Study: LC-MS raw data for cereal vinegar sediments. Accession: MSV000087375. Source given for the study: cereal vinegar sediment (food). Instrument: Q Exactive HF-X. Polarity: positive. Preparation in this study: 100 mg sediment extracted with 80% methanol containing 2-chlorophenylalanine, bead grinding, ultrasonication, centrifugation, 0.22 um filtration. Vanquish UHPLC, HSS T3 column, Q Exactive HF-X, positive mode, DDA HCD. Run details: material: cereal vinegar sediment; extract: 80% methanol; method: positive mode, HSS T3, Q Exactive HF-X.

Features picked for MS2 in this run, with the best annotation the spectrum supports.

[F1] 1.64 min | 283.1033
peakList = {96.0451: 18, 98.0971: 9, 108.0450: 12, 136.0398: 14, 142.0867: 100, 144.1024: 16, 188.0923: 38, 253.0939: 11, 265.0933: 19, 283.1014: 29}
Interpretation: Composition C11H15N4O5+; not identified further.
Peak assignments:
96.0451 = C5H6NO+
98.0971 = C6H12N+
108.0450 = C6H6NO+
136.0398 = C7H6NO2+
142.0867 = C7H12NO2+
188.0923 = C8H14NO4+
253.0939 = C10H13N4O4+

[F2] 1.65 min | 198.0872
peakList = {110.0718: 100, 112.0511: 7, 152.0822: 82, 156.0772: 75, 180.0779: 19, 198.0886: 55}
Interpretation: Neutral formula C8H11N3O3 ([M+H]+); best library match N-Acetylhistidine, SMILES CC(=O)NC(Cc1cnc[nH]1)C(=O)O. Class: Carboxylic acids and derivatives.
Peak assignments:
110.0718 = C5H8N3+ histidine immonium
152.0822 = C7H10N3O+
156.0772 = C6H10N3O2+
180.0779 = C8H10N3O2+
198.0886 = precursor

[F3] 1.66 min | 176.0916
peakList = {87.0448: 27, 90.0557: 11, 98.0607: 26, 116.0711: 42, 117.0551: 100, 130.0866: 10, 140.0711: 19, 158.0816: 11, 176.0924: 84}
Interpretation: Composition C7H14NO4+; not identified further. Class: Carboxylic acids and derivatives.
Peak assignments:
87.0448 = C4H7O2+
90.0557 = C3H8NO2+
98.0607 = C5H8NO+
116.0711 = C5H10NO2+
117.0551 = C5H9O3+
130.0866 = C6H12NO2+
140.0711 = C7H10NO2+
158.0816 = C7H12NO3+
176.0924 = precursor

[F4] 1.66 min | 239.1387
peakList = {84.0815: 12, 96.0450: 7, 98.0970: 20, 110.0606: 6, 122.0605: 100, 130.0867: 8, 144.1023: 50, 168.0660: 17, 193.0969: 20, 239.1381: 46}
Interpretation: Tentative composition C12H19N2O3+.
Peak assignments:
84.0815 = C5H10N+
96.0450 = C5H6NO+
98.0970 = C6H12N+
110.0606 = C6H8NO+
122.0605 = C7H8NO+
130.0867 = C6H12NO2+
144.1023 = C7H14NO2+
168.0660 = C8H10NO3+
239.1381 = precursor

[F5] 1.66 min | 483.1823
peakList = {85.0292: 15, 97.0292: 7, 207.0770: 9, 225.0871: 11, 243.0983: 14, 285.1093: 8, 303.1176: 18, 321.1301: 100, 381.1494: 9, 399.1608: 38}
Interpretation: Likely formula C18H30N2O13 ([M+H]+, ion C18H31N2O13+).
Peak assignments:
85.0292 = C4H5O2+
97.0292 = C5H5O2+
207.0770 = C10H11N2O3+
225.0871 = C10H13N2O4+
243.0983 = C10H15N2O5+
285.1093 = C12H17N2O6+
321.1301 = C12H21N2O8+

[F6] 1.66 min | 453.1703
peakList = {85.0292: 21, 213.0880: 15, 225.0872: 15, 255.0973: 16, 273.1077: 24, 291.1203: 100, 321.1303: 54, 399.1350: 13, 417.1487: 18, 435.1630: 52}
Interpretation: Composition C17H29N2O12+; not identified further.
Peak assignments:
85.0292 = C4H5O2+
213.0880 = C9H13N2O4+
225.0872 = C10H13N2O4+
291.1203 = C11H19N2O7+
321.1303 = C12H21N2O8+
435.1630 = C17H27N2O11+

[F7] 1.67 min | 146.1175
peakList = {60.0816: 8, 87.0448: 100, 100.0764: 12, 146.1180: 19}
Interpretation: Composition C7H16NO2+; not identified further. Class: Carboxylic acids and derivatives.
Peak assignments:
60.0816 = C3H10N+
87.0448 = C4H7O2+
100.0764 = C5H10NO+
146.1180 = precursor

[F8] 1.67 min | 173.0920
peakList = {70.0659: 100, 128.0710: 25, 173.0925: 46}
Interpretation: Composition C7H13N2O3+; not identified further. Class: Carboxylic acids and derivatives.
Peak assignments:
70.0659 = C4H8N+
128.0710 = C6H10NO2+
173.0925 = precursor

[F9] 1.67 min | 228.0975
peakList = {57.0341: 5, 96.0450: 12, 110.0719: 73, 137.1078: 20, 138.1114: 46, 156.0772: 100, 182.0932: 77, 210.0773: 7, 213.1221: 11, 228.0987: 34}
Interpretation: Composition C9H14N3O4+; not identified further. Class: Carboxylic acids and derivatives.
Peak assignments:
57.0341 = C3H5O+
96.0450 = C5H6NO+
110.0719 = C5H8N3+
137.1078 = C8H13N2+
156.0772 = C6H10N3O2+
182.0932 = C8H12N3O2+
228.0987 = precursor

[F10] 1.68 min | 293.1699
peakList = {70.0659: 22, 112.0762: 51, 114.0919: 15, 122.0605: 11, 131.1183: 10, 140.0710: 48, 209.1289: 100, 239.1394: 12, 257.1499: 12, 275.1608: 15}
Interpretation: Likely formula C12H24N2O6 ([M+H]+, ion C12H25N2O6+).
Peak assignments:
70.0659 = C4H8N+
112.0762 = C6H10NO+
114.0919 = C6H12NO+
122.0605 = C7H8NO+
131.1183 = C6H15N2O+
140.0710 = C7H10NO2+
209.1289 = C11H17N2O2+
239.1394 = C12H19N2O3+
257.1499 = C12H21N2O4+
275.1608 = C12H23N2O5+

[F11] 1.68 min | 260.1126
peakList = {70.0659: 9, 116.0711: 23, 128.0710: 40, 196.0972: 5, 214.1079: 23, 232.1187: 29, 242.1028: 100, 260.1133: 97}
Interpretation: Composition C11H18NO6+; not identified further. Class: Carboxylic acids and derivatives.
Peak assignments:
70.0659 = C4H8N+
116.0711 = C5H10NO2+
128.0710 = C6H10NO2+
196.0972 = C10H14NO3+
214.1079 = C10H16NO4+
232.1187 = C10H18NO5+
242.1028 = C11H16NO5+
260.1133 = precursor

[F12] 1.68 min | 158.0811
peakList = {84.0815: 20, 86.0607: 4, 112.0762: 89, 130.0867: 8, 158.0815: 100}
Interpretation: Composition C7H12NO3+; not identified further.
Peak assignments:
84.0815 = C5H10N+
86.0607 = C4H8NO+
112.0762 = C6H10NO+
130.0867 = C6H12NO2+
158.0815 = precursor

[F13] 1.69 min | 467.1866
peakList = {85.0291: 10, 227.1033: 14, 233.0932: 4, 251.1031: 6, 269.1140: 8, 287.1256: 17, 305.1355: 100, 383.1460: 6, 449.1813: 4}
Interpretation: Composition C18H31N2O12+; not identified further.
Peak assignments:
85.0291 = C4H5O2+
227.1033 = C10H15N2O4+
233.0932 = C12H13N2O3+
251.1031 = C12H15N2O4+
269.1140 = C12H17N2O5+
287.1256 = C12H19N2O6+
305.1355 = C12H21N2O7+
383.1460 = C17H23N2O8+

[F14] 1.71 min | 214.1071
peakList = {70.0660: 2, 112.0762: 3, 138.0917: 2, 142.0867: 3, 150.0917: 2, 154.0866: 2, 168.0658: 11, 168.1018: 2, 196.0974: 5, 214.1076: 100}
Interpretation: Composition C10H16NO4+; not identified further.
Peak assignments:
70.0660 = C4H8N+
112.0762 = C6H10NO+
138.0917 = C8H12NO+
142.0867 = C7H12NO2+
150.0917 = C9H12NO+
154.0866 = C8H12NO2+
168.0658 = C8H10NO3+
168.1018 = C9H14NO2+
196.0974 = C10H14NO3+
214.1076 = precursor

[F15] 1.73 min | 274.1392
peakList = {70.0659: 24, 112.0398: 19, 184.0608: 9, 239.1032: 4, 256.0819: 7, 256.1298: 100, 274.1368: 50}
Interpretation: Composition C11H20N3O5+; not identified further.
Peak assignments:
70.0659 = C4H8N+
112.0398 = C5H6NO2+
184.0608 = C8H10NO4+
239.1032 = C11H15N2O4+
256.1298 = C11H18N3O4+

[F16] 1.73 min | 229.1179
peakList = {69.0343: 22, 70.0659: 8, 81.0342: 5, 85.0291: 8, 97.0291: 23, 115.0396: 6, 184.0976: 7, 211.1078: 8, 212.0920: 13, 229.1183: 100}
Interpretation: Composition C10H17N2O4+; not identified further.
Peak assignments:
69.0343 = C4H5O+
70.0659 = C4H8N+
81.0342 = C5H5O+
85.0291 = C4H5O2+
97.0291 = C5H5O2+
115.0396 = C5H7O3+
184.0976 = C9H14NO3+
211.1078 = C10H15N2O3+
212.0920 = C10H14NO4+
229.1183 = precursor

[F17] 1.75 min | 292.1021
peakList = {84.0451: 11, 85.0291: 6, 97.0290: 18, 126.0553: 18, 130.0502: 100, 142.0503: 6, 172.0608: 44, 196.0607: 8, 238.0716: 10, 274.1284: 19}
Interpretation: Composition C11H18NO8+; not identified further.
Peak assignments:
84.0451 = C4H6NO+
85.0291 = C4H5O2+
97.0290 = C5H5O2+
126.0553 = C6H8NO2+
130.0502 = C5H8NO3+
142.0503 = C6H8NO3+
172.0608 = C7H10NO4+
196.0607 = C9H10NO4+
238.0716 = C11H12NO5+

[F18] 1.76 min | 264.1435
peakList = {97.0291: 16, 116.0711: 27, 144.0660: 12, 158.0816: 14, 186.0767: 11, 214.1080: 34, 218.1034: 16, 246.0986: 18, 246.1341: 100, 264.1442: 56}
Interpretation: Composition C11H22NO6+; not identified further.
Peak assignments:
97.0291 = C5H5O2+
116.0711 = C5H10NO2+
144.0660 = C6H10NO3+
158.0816 = C7H12NO3+
186.0767 = C8H12NO4+
214.1080 = C10H16NO4+
218.1034 = C9H16NO5+
246.1341 = C11H20NO5+
264.1442 = precursor

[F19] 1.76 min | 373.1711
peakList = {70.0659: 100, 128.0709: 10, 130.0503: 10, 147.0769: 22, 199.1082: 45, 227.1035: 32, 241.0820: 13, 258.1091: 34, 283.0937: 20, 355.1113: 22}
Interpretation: Likely formula C15H24N4O7 ([M+H]+, ion C15H25N4O7+). Class: Carboxylic acids and derivatives.
Peak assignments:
70.0659 = C4H8N+
128.0709 = C6H10NO2+
130.0503 = C5H8NO3+
147.0769 = C5H11N2O3+
199.1082 = C9H15N2O3+
227.1035 = C10H15N2O4+
258.1091 = C10H16N3O5+
283.0937 = C12H15N2O6+

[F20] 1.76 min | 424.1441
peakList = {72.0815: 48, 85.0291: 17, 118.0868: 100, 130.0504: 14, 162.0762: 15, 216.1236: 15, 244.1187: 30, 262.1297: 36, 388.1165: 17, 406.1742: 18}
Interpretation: Formula only (level 4): ion C16H26NO12+; adduct uncertain.
Peak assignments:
72.0815 = C4H10N+
85.0291 = C4H5O2+
118.0868 = C5H12NO2+
130.0504 = C5H8NO3+
162.0762 = C6H12NO4+
216.1236 = C10H18NO4+
244.1187 = C11H18NO5+
262.1297 = C11H20NO6+
